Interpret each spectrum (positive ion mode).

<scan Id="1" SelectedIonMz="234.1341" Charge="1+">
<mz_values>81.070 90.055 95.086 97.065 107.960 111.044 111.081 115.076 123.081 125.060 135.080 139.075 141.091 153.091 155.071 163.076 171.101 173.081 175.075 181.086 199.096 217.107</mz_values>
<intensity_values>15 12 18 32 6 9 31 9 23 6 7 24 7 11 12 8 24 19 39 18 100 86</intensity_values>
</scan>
C10H20NO5+; most likely C10H16O5 as [M+NH4]+. No structure assigned. Elutes at 3.0 min.
Assigned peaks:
  81.070: C6H9+ (loss of C4H11NO5)
  95.086: C7H11+ (loss of C3H9NO5)
  97.065: C6H9O+ (loss of C4H11NO4)
  111.044: C6H7O2+ (loss of C4H13NO3)
  111.081: C7H11O+ (loss of C3H9NO4)
  115.076: C6H11O2+ (loss of C4H9NO3)
  123.081: C8H11O+ (loss of C2H9NO4)
  125.060: C7H9O2+ (loss of C3H11NO3)
  135.080: C9H11O+ (loss of CH9NO4)
  139.075: C8H11O2+ (loss of C2H9NO3)
  141.091: C8H13O2+ (loss of C2H7NO3)
  153.091: C9H13O2+ (loss of CH7NO3)
  155.071: C8H11O3+ (loss of C2H9NO2)
  163.076: C10H11O2+ (loss of H9NO3)
  171.101: C9H15O3+ (loss of CH5NO2)
  173.081: C8H13O4+ (loss of C2H7NO)
  181.086: C10H13O3+ (loss of 2 H2O + NH3)
  199.096: C10H15O4+ (loss of H2O + NH3)
  217.107: C10H17O5+ (loss of NH3)

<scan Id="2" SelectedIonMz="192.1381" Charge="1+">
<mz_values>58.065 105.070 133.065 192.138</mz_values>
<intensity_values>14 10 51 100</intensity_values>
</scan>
Composition C12H18NO+; not identified further. Elutes at 3.1 min.
Assigned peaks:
  58.065: C3H8N+ (loss of C9H10O)
  105.070: C8H9+ (loss of C4H9NO)
  133.065: C9H9O+ (loss of C3H9N)
  192.138: C12H18NO+ precursor
Candidates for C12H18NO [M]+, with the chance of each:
  (4-acetylphenyl)methyl-trimethylazanium, CC(=O)c1ccc(C[N+](C)(C)C)cc1 0.30
  something else 0.70

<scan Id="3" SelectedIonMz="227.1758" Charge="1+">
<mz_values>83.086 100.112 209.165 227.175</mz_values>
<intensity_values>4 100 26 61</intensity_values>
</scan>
Composition C12H23N2O2+; not identified further. Elutes at 3.1 min.
Assigned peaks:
  83.086: C6H11+ (loss of C6H12N2O2)
  100.112: C6H14N+ (loss of C6H9NO2)
  209.165: C12H21N2O+ (loss of H2O)
  227.175: C12H23N2O2+ precursor

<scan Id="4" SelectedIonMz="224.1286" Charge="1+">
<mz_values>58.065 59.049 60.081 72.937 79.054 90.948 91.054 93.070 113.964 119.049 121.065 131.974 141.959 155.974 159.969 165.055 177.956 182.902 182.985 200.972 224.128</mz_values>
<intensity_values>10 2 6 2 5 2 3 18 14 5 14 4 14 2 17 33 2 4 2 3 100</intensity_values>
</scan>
Composition C12H18NO3+; not identified further. Elutes at 3.1 min.
Assigned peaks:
  58.065: C3H8N+ (loss of C9H10O3)
  59.049: C3H7O+ (loss of C9H11NO2)
  60.081: C3H10N+ (loss of C9H8O3)
  79.054: C6H7+ (loss of C6H11NO3)
  91.054: C7H7+ (loss of C5H11NO3)
  93.070: C7H9+ (loss of C5H9NO3)
  119.049: C8H7O+ (loss of C4H11NO2)
  121.065: C8H9O+ (loss of C4H9NO2)
  165.055: C9H9O3+ (loss of C3H9N)
  224.128: C12H18NO3+ precursor

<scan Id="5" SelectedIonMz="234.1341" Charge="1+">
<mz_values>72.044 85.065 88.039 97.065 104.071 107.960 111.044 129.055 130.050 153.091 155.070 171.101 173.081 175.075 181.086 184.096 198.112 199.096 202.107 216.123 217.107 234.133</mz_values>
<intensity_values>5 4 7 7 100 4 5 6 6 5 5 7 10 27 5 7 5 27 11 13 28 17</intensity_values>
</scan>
Composition C10H20NO5+; not identified further. Elutes at 3.1 min.
Assigned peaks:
  72.044: C3H6NO+ (loss of C7H14O4)
  85.065: C5H9O+ (loss of C5H11NO4)
  88.039: C3H6NO2+ (loss of C7H14O3)
  97.065: C6H9O+ (loss of C4H11NO4)
  104.071: C4H10NO2+ (loss of C6H10O3)
  111.044: C6H7O2+ (loss of C4H13NO3)
  129.055: C6H9O3+ (loss of C4H11NO2)
  130.050: C5H8NO3+ (loss of C5H12O2)
  153.091: C9H13O2+ (loss of CH7NO3)
  155.070: C8H11O3+ (loss of C2H9NO2)
  171.101: C9H15O3+ (loss of CH5NO2)
  173.081: C8H13O4+ (loss of C2H7NO)
  181.086: C10H13O3+ (loss of 2 H2O + NH3)
  184.096: C9H14NO3+ (loss of CH6O2)
  198.112: C10H16NO3+ (loss of 2 H2O)
  199.096: C10H15O4+ (loss of H2O + NH3)
  202.107: C9H16NO4+ (loss of CH4O)
  216.123: C10H18NO4+ (loss of H2O)
  217.107: C10H17O5+ (loss of NH3)
  234.133: C10H20NO5+ precursor

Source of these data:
Species named by the depositors: Cyanobacteria
Instrument: Q Exactive
Study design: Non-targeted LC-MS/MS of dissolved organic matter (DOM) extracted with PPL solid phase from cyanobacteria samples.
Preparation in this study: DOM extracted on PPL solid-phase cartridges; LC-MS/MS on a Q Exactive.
Run details: material: dissolved organic matter PPL extract; extract: PPL solid phase extraction
Title: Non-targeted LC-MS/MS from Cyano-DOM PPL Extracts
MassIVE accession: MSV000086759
